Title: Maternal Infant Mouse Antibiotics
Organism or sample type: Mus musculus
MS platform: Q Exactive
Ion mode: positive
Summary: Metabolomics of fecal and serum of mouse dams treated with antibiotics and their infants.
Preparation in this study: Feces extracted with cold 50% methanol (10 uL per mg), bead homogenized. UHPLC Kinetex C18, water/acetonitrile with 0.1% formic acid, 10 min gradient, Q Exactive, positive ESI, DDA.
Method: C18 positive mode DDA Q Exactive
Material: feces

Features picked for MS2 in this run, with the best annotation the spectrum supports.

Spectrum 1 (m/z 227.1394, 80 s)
strong (>30%): 125.0711 [C6H9N2O+] 149.0600 [C9H9O2+ (C2H10N2O lost)] 209.1287 [C11H17N2O2+ (H2O lost)]
medium (5-30%): 86.0966 [C5H12N+] 90.9769 116.0708 [C5H10NO2+] 123.0444 [C7H7O2+] 153.0662 [C7H9N2O2+ (C4H10O lost)] 163.0757 [C10H11O2+ (CH8N2O lost)] 191.0704 210.1323
weak (<5%): 70.0655 [C4H8N+] 126.0744 227.1394 [C11H19N2O3+ (precursor)]
Interpretation: Ion C11H19N2O3+, likely [M+H]+ of C11H18N2O3; structure open. Class: Carboxylic acids and derivatives.
Ranked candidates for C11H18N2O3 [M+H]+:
- Cyclo-(L-Pro-4-OH-Leu), CC(C)(O)CC1NC(=O)C2CCCN2C1=O: 0.08
- cyclo(2-Hydroxy-Pro-Leu), CC(C)CC1NC(=O)C2(O)CCCN2C1=O: 0.07
- other: 0.85

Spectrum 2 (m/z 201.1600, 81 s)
strong (>30%): 86.0966 [C5H12N+] 128.1072 [C7H14NO+ (C3H7NO lost)] 142.1228 [C8H16NO+ (C2H5NO lost)] 145.1337 [C7H17N2O+ (C3H4O lost)] 201.1599 [C10H21N2O2+ (precursor)]
medium (5-30%): 81.0702 85.0651 95.0856 131.9745 132.9697 146.1371 159.1494 [C8H19N2O+ (C2H2O lost)] 159.9693 177.9565
Interpretation: Level 3: C10H20N2O2 | [M+H]+ | CCC(=O)NCCCCCNC(C)=O or isomer

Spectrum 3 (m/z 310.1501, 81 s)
strong (>30%): 86.0966 [C5H12N+] 264.1443 [C11H22NO6+ (CH2O2 lost)]
medium (5-30%): 81.0338 [C5H5O+] 84.0810 [C5H10N+] 87.1000 91.8920 132.1021 [C6H14NO2+] 175.0345 178.0713 [C6H12NO5+] 186.1279 246.1336 [C11H20NO5+ (CH2O2 + H2O lost)] 291.1709 292.1397 [C12H22NO7+ (H2O lost)] 310.1497 [C12H24NO8+ (precursor)]
Interpretation: Ion C12H24NO8+, likely [M+H]+ of C12H23NO8; structure open. Class: Carboxylic acids and derivatives.
Ranked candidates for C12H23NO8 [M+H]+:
- CCC(C)C(NC(=O)C(O)C(O)C(O)C(O)CO)C(=O)O (in silico): 0.16
- CC(C)CC(NC(=O)C(O)C(O)C(O)C(O)CO)C(=O)O: 0.12
- other: 0.72

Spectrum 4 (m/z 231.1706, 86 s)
strong (>30%): 86.0966 [C5H12N+] 100.0758 [C5H10NO+] 118.0864 [C5H12NO2+] 214.1440 [C11H20NO3+ (NH3 lost)] 231.1707 [C11H23N2O3+ (precursor)]
medium (5-30%): 81.0701 [C6H9+] 85.0287 [C4H5O2+] 97.0649 [C6H9O+] 101.0599 [C5H9O2+] 121.0650 [C8H9O+] 151.0757 153.0549 196.1335 [C11H18NO2+ (H2O + NH3 lost)] 208.9556
Interpretation: Ion C11H23N2O3+, likely [M+H]+ of C11H22N2O3; structure open. Class: Carboxylic acids and derivatives.

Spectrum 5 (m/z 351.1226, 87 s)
strong (>30%): 167.0706 [C9H11O3+] 209.0811 [C11H13O4+]
medium (5-30%): 120.0810 [C8H10N+] 162.0553 [C9H8NO2+] 168.0738 177.0549 [C10H9O3+] 210.0845 222.1130 [C12H16NO3+] 334.0959 [C13H20NO7S+ (NH3 lost)]
weak (<5%): 70.0655 [C4H8N+] 72.0812 [C4H10N+] 84.0810 [C5H10N+] 109.0286 [C6H5O2+] 126.0221
Interpretation: Ion formula probably C13H23N2O7S+.

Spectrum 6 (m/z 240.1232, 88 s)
strong (>30%): 105.0336 [C7H5O+] 108.0446 [C6H6NO+] 163.0757 [C10H11O2+ (C2H7NO2 lost)] 240.1234 [C12H18NO4+ (precursor)]
medium (5-30%): 59.0497 [C3H7O+] 70.0655 [C4H8N+] 101.0599 [C5H9O2+] 126.0552 [C6H8NO2+] 130.0865 [C6H12NO2+] 149.0601 [C9H9O2+ (C3H9NO2 lost)] 162.0552 [C9H8NO2+ (C3H10O2 lost)] 164.0791 181.0496 [C9H9O4+ (C3H9N lost)] 209.0921
Interpretation: Ion formula probably C12H18NO4+.

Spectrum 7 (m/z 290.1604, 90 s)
strong (>30%): 95.0857 [C7H11+] 219.1019 [C13H15O3+ (H9NO3 lost)] 237.1125 [C13H17O4+ (2 H2O + NH3 lost)]
medium (5-30%): 109.0650 [C7H9O+] 119.0857 [C9H11+] 145.1013 [C11H13+] 152.0710 [C8H10NO2+] 162.0375 173.0963 [C12H13O+] 181.0862 [C10H13O3+] 191.1066 [C12H15O2+ (CH9NO4 lost)] 201.0909 [C13H13O2+ (H11NO4 lost)] 225.1125 [C12H17O4+ (CH7NO2 lost)] 255.1235 [C13H19O5+ (H2O + NH3 lost)]
Interpretation: Ion C13H24NO6+, likely [M+NH4]+ of C13H20O6; structure open.

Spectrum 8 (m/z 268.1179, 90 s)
strong (>30%): 86.0602 [C4H8NO+] 123.0442 [C7H7O2+] 165.0549 [C9H9O3+]
medium (5-30%): 86.0966 [C5H12N+] 87.0442 [C4H7O2+] 104.0707 [C4H10NO2+] 105.0337 [C7H5O+] 107.0491 [C7H7O+] 120.0657 [C4H10NO3+] 126.0221 163.0755 [C10H11O2+] 213.1408 268.1177 [C13H18NO5+ (precursor)]
weak (<5%): 70.0655 [C4H8N+]
Interpretation: Ion C13H18NO5+, likely [M+H]+ of C13H17NO5; structure open.
Ranked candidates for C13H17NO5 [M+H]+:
- O=C(O)CCCNC(=O)CCc1ccc(O)c(O)c1 (in silico): 0.22
- other: 0.78

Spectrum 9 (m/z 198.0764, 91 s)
strong (>30%): 140.0708 [C7H10NO2+ (C2H2O2 lost)]
medium (5-30%): 122.0601 [C7H8NO+ (C2H4O3 lost)] 123.0441 [C7H7O2+ (C2H5NO2 lost)] 128.9509 141.0741 150.0551 [C8H8NO2+ (CH4O2 lost)] 152.0710 [C8H10NO2+ (CH2O2 lost)] 158.0031 179.1070 180.0656 [C9H10NO3+ (H2O lost)] 182.0815 198.0766 [C9H12NO4+ (precursor)]
weak (<5%): 81.0702 [C6H9+] 95.0492 [C6H7O+]
Interpretation: The ion is C9H12NO4+.

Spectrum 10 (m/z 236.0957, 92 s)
strong (>30%): 75.0267 [C3H7S+] 152.0709 [C8H10NO2+ (CH8O2S lost)]
medium (5-30%): 69.0703 [C5H9+] 90.9768 105.0336 [C7H5O+] 109.0286 [C6H5O2+] 127.0392 [C6H7O3+] 153.0741 163.0757 168.0519 200.0740 [C9H14NO2S+ (2 H2O lost)] 208.0607 213.9226 218.0845 [C9H16NO3S+ (H2O lost)]
Interpretation: Ion C9H18NO4S+, likely [M+H]+ of C9H17NO4S; structure open.
Ranked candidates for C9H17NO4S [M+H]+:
- CSCCNC(=O)CC(C)(O)CC(=O)O (in silico): 0.12
- other: 0.88

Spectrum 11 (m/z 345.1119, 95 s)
strong (>30%): 177.0548 [C10H9O3+] 225.1002 [C11H15NO4+•] 248.1285 [C14H18NO3+ (H3NO3S lost)]
medium (5-30%): 70.0655 [C4H8N+] 72.0812 [C4H10N+] 86.0966 [C5H12N+] 143.0317 145.0286 [C9H5O2+] 149.0600 [C9H9O2+] 163.0756 [C10H11O2+] 164.0789 201.1235 [C9H17N2O3+] 265.1552 [C14H21N2O3+ (SO3 lost)] 345.1127 [C14H21N2O6S+ (precursor)]
Interpretation: Ion C14H21N2O6S+, likely [M+H]+ of C14H20N2O6S; structure open.
Ranked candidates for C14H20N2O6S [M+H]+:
- COc1cc(C=CC(O)=NCCCCN)ccc1OS(=O)(=O)O: 0.45
- other: 0.55

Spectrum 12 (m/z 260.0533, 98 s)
strong (>30%): 70.0655 [C4H8N+] 136.0759 [C8H10NO+] 260.0533 [C11H11NNaO5+ (precursor)]
medium (5-30%): 84.0810 85.0286 [C4H5O2+] 91.8928 98.0601 [C5H8NO+] 107.0492 [C7H7O+] 141.0661 155.0816 182.0634 202.0499 [C11H8NO3+ (H3NaO2 lost)] 224.0739 242.0847
Interpretation: Ion C11H11NNaO5+, likely [M+Na]+ of C11H11NO5; structure open. Another ion of the same compound would help confirm this.

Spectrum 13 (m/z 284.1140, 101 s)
strong (>30%): 106.0501 [C3H8NO3+] 137.0600 [C8H9O2+]
medium (5-30%): 60.0449 [C2H6NO+] 88.0394 [C3H6NO2+] 105.0336 [C7H5O+] 112.0508 138.0634 160.0759 [C10H10NO+] 163.0391 [C9H7O3+] 163.0756 [C10H11O2+] 179.0705 [C10H11O3+]
weak (<5%): 86.0967 87.0443 224.0816
Interpretation: Ion C13H18NO6+, likely [M+H]+ of C13H17NO6; structure open. Class: Carboxylic acids and derivatives.
Ranked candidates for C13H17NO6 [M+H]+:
- COc1cc(CCC(=O)NC(CO)C(=O)O)ccc1O: 0.44
- other: 0.56

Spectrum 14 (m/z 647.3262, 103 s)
strong (>30%): 74.0604 [C3H8NO+] 84.0446 [C4H6NO+] 116.0709 [C5H10NO2+] 126.0552 [C6H8NO2+] 200.1395 [C9H18N3O2+] 217.1189 [C9H17N2O4+] 228.1347 [C10H18N3O3+]
medium (5-30%): 70.0655 [C4H8N+] 86.0966 [C5H12N+] 138.0551 [C7H8NO2+] 199.1078 [C9H15N2O3+] 204.0871 [C8H14NO5+] 211.1081 [C10H15N2O3+] 329.1822 [C14H25N4O5+]
Interpretation: Ion C27H47N6O12+, likely [M+H]+ of C27H46N6O12; structure open.
Ranked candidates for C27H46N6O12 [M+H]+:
- CC(=O)NC1C(NC(=O)CC(N)C(=O)NC(CC(C)C)C(=O)NC(C(=O)N2CCCC2C(=O)O)C(C)O)OC(CO)C(O)C1O (in silico): 0.09
- CC(=O)NC1C(OC(C)C(NC(=O)C(CC(C)C)NC(=O)C(N)CC(N)=O)C(=O)N2CCCC2C(=O)O)OC(CO)C(O)C1O (in silico): 0.03
- other: 0.88

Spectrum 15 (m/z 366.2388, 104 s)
strong (>30%): 100.0758 [C5H10NO+] 366.2392 [C19H32N3O4+ (precursor)]
medium (5-30%): 72.0812 [C4H10N+] 130.0865 [C6H12NO2+] 137.0599 [C8H9O2+] 177.0545 [C10H9O3+] 250.1441 [C14H20NO3+]
weak (<5%): 84.0809 101.0791 112.0870 [C5H10N3+] 158.1178 179.0704 203.1027 288.1344
Interpretation: Ion C19H32N3O4+, likely [M+H]+ of C19H31N3O4; structure open. Class: Phenols.
Ranked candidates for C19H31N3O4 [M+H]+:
- COc1cc(CCC(=O)NCCCCNCCCNC(C)=O)ccc1O (in silico): 0.19
- other: 0.81

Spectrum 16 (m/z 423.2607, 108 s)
strong (>30%): 70.0655 [C4H8N+] 183.1494 [C10H19N2O+] 213.1236 [C10H17N2O3+]
medium (5-30%): 86.0966 [C5H12N+] 98.0601 [C5H8NO+] 116.0707 [C5H10NO2+] 126.0552 [C6H8NO2+] 147.0765 [C5H11N2O3+] 164.0707 [C9H10NO2+] 211.1442 [C11H19N2O2+] 258.1088 [C10H16N3O5+] 264.0540 310.1766 [C15H24N3O4+] 423.2607 [C21H35N4O5+ (precursor)]
Interpretation: Ion C21H35N4O5+, likely [M+H]+ of C21H34N4O5; structure open. Class: Polypeptides.
Ranked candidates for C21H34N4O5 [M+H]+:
- CC(C)CC(N)C(=O)N1CCCC1C(=O)N1CCCC1C(=O)N1CCCC1C(=O)O (in silico): 0.12
- CCC(C)C(N)C(=O)N1CCCC1C(=O)N1CCCC1C(=O)N1CCCC1C(=O)O (in silico): 0.09
- other: 0.79

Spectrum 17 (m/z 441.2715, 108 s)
strong (>30%): 86.0966 [C5H12N+] 128.1072 [C7H14NO+] 441.2712 [C21H37N4O6+ (precursor)]
medium (5-30%): 60.0813 [C3H10N+] 70.0655 [C4H8N+] 120.0808 [C8H10N+] 269.1500 [C13H21N2O4+]
weak (<5%): 72.0812 [C4H10N+] 84.0810 [C5H10N+] 87.0999 129.1105 213.1237 [C10H17N2O3+] 286.1764 [C13H24N3O4+] 310.1501
Interpretation: The ion is C21H37N4O6+. Another ion of the same compound would help confirm this.

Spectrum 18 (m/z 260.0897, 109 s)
strong (>30%): 170.0603 [C11H8NO+ (CH7NaO3 lost)] 188.0708 [C11H10NO2+ (CH5NaO2 lost)] 260.0898 [C12H15NNaO4+ (precursor)]
medium (5-30%): 74.0240 [C2H4NO2+] 84.0810 [C5H10N+] 86.0967 [C5H12N+] 128.0821 145.0763 152.0708 [C8H10NO2+] 154.1229 186.0222 189.0742 200.1284
weak (<5%): 132.0809 [C9H10N+]
Interpretation: Ion C12H15NNaO4+, likely [M+Na]+ of C12H15NO4; structure open. Another ion of the same compound would help confirm this.

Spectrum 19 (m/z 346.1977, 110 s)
strong (>30%): 201.1235 [C9H17N2O3+]
medium (5-30%): 72.0812 [C4H10N+] 74.0604 [C3H8NO+] 86.0966 [C5H12N+] 102.0550 [C4H8NO2+] 140.0683 142.0865 [C7H12NO2+] 149.0602 [C9H9O2+] 156.1023 [C8H14NO2+] 188.0919 [C8H14NO4+] 221.0534 229.1190 [C10H17N2O4+] 230.1385 [C11H20NO4+] 247.1293 [C10H19N2O5+ (C5H9NO lost)]
Interpretation: Ion C15H28N3O6+, likely [M+H]+ of C15H27N3O6; structure open.
Ranked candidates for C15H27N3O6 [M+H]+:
- Asp-Ile-Val, CCC(C)C(NC(=O)C(N)CC(=O)O)C(=O)NC(C(=O)O)C(C)C: 0.18
- Asp-Leu-Val, CC(C)CC(NC(=O)C(N)CC(=O)O)C(=O)NC(C(=O)O)C(C)C: 0.11
- Leu-Asp-Val, CC(C)CC(N)C(=O)NC(CC(=O)O)C(=O)NC(C(=O)O)C(C)C: 0.06
- Val-Glu-Val, CC(C)C(N)C(=O)NC(CCC(=O)O)C(=O)NC(C(=O)O)C(C)C: 0.04
- other: 0.61

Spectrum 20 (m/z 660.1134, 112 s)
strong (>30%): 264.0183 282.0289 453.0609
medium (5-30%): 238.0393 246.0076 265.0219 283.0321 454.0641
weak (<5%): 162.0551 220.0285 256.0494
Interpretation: Unassigned.

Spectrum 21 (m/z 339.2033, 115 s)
strong (>30%): 130.0653 [C9H8N+] 131.0686 167.0705 [C9H11O3+] 339.2033 [C16H27N4O4+ (precursor)]
medium (5-30%): 72.0812 [C4H10N+] 84.0810 [C5H10N+] 100.0758 [C5H10NO+] 114.1027 [C5H12N3+] 115.0867 [C5H11N2O+] 146.0813 [C6H12NO3+] 209.0810 [C11H13O4+] 279.1707 [C15H23N2O3+ (CH4N2O lost)] 280.1546 [C15H22NO4+ (CH5N3 lost)] 322.1768 [C16H24N3O4+ (NH3 lost)]
Interpretation: Ion C16H27N4O4+, likely [M+H]+ of C16H26N4O4; structure open.
Ranked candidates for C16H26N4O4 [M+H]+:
- COc1cc(CCC(=O)NCCCCN=C(N)N)cc(OC)c1O (in silico): 0.12
- other: 0.88

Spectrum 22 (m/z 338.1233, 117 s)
strong (>30%): 130.0654 [C9H8N+]
medium (5-30%): 84.0810 [C5H10N+] 100.0758 [C5H10NO+] 131.0686 146.0602 [C9H8NO+] 146.0813 [C6H12NO3+] 167.0705 [C9H11O3+] 234.1240
weak (<5%): 72.0811 126.0916 129.1022 174.0551 176.0707 280.1548
Interpretation: Ion C16H20NO7+, likely [M+H]+ of C16H19NO7; structure open.

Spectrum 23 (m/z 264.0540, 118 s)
strong (>30%): 72.0811
medium (5-30%): 55.0548 [C4H7+] 116.0708 120.0809 130.0865 166.0865 [C9H12NO2+ (H2O4S lost)]
weak (<5%): 70.0655 112.0758 149.0600 160.0759
Interpretation: Ion formula probably C9H14NO6S+. Another ion of the same compound would help confirm this.

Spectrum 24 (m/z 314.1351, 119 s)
strong (>30%): 72.0811 [C4H10N+] 149.0599 [C9H9O2+] 226.1189 [C10H16N3O3+ (C3H4O3 lost)] 268.1295 [C12H18N3O4+ (CH2O2 lost)]
medium (5-30%): 85.0286 [C4H5O2+] 99.0554 [C4H7N2O+] 105.0337 [C7H5O+] 127.0504 [C5H7N2O2+] 137.0599 [C8H9O2+] 141.0660 [C6H9N2O2+] 167.0817 [C8H11N2O2+] 169.0610 [C7H9N2O3+] 227.1226 269.1331
Interpretation: Ion C13H20N3O6+, likely [M+H]+ of C13H19N3O6; structure open.

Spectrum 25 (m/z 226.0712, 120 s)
strong (>30%): 110.0602 [C6H8NO+] 172.0395 [C10H6NO2+ (3 H2O lost)] 190.0500 [C10H8NO3+ (2 H2O lost)] 208.0606 [C10H10NO4+ (H2O lost)]
medium (5-30%): 93.0701 [C7H9+] 107.0857 [C8H11+] 119.0857 [C9H11+] 121.1013 149.0964 155.0707 [C8H11O3+ (C2HNO2 lost)] 161.1327 167.1070 173.0429 196.0972
Interpretation: Ion C10H12NO5+, likely [M+H]+ of C10H11NO5; structure open.
Ranked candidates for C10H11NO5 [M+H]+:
- O=C(O)CC(O)C(=O)Nc1ccccc1O (in silico): 0.11
- other: 0.89

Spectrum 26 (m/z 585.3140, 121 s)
strong (>30%): 70.0655 [C4H8N+] 98.0602 [C5H8NO+] 126.0551 [C6H8NO2+] 194.1177 [C11H16NO2+] 212.1283 [C11H18NO3+] 213.1234 [C10H17N2O3+] 230.1389 [C11H20NO4+] 261.1599 [C15H21N2O2+] 291.1705 [C16H23N2O3+] 309.1812 [C16H25N2O4+] 310.1750
medium (5-30%): 86.0966 [C5H12N+] 164.1073 [C10H14NO+] 248.1497 [C11H22NO5+]
Interpretation: Ion C27H45N4O10+, likely [M+H]+ of C27H44N4O10; structure open. Class: Carboxylic acids and derivatives.
Ranked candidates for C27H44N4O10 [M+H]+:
- CC(C)CC(NCC(=O)C(O)C(O)C(O)CO)C(=O)N1CCCC1C(=O)N1CCCC1C(=O)N1CCCC1C(=O)O (in silico): 0.12
- CCC(C)C(NCC(=O)C(O)C(O)C(O)CO)C(=O)N1CCCC1C(=O)N1CCCC1C(=O)N1CCCC1C(=O)O (in silico): 0.05
- other: 0.83

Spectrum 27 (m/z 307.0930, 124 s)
strong (>30%): 70.0655 [C4H8N+] 130.0654 [C9H8N+] 157.0763 [C10H9N2+] 158.0603 [C10H8NO+] 175.0868 [C10H11N2O+] 261.0873 [C13H13N2O4+ (CH2O2 lost)]
medium (5-30%): 83.0494 [C5H7O+] 112.0871 146.0602 [C9H8NO+] 162.0552 [C9H8NO2+] 203.0816 [C11H11N2O2+] 221.0447 [C11H9O5+ (C3H6N2O lost)] 243.0768 [C13H11N2O3+ (CH2O2 + H2O lost)] 289.0822 [C14H13N2O5+ (H2O lost)]
Interpretation: Ion C14H15N2O6+, likely [M+H]+ of C14H14N2O6; structure open.

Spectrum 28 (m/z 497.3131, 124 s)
strong (>30%): 98.0966 [C6H12N+] 112.1122 [C7H14N+] 129.1388 [C7H17N2+] 147.0442 [C9H7O2+] 204.1022 [C12H14NO2+] 377.2551 [C20H33N4O3+] 497.3128 [C28H41N4O4+ (precursor)]
medium (5-30%): 84.0810 [C5H10N+] 100.0758 [C5H10NO+] 107.0493 [C7H7O+] 155.1181 [C8H15N2O+] 206.1178 [C12H16NO2+] 303.1707 [C17H23N2O3+] 362.2444 [C20H32N3O3+]
Interpretation: Ion C28H41N4O4+, likely [M+H]+ of C28H40N4O4; structure open.
Ranked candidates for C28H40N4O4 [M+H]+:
- O=C1CC(c2ccc(O)cc2)NCCCNCCCCN(C(=O)CCc2ccc(O)cc2)CCCN1 (in silico): 0.20
- other: 0.80

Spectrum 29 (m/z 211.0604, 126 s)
strong (>30%): 105.0337 [C7H5O+] 137.0599 [C8H9O2+ (C2H2O3 lost)] 149.0600 [C9H9O2+ (CH2O3 lost)]
medium (5-30%): 71.0495 [C4H7O+] 81.0702 [C6H9+] 91.0544 [C7H7+] 93.0700 [C7H9+] 95.0856 [C7H11+] 133.1013 147.1170 150.0632 165.0549 [C9H9O3+ (CH2O2 lost)] 165.1277 166.0864
Interpretation: Ion C10H11O5+, likely [M+H]+ of C10H10O5; structure open.

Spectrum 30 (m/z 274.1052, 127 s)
strong (>30%): 105.0700 [C8H9+] 119.0493 [C8H7O+] 133.0650 [C9H9O+] 151.0756 [C9H11O2+] 161.0599 [C10H9O2+] 239.0918 257.0845 274.1051 [C13H17NNaO4+ (precursor)]
medium (5-30%): 86.0966 [C5H12N+] 91.0543 [C7H7+] 137.0599 [C8H9O2+] 165.0549 [C9H9O3+] 179.0706 [C10H11O3+ (C3H6NNaO lost)] 197.0809 [C10H13O4+ (C3H4NNa lost)]
Interpretation: Ion C13H17NNaO4+, likely [M+Na]+ of C13H17NO4; structure open. Another ion of the same compound would help confirm this.
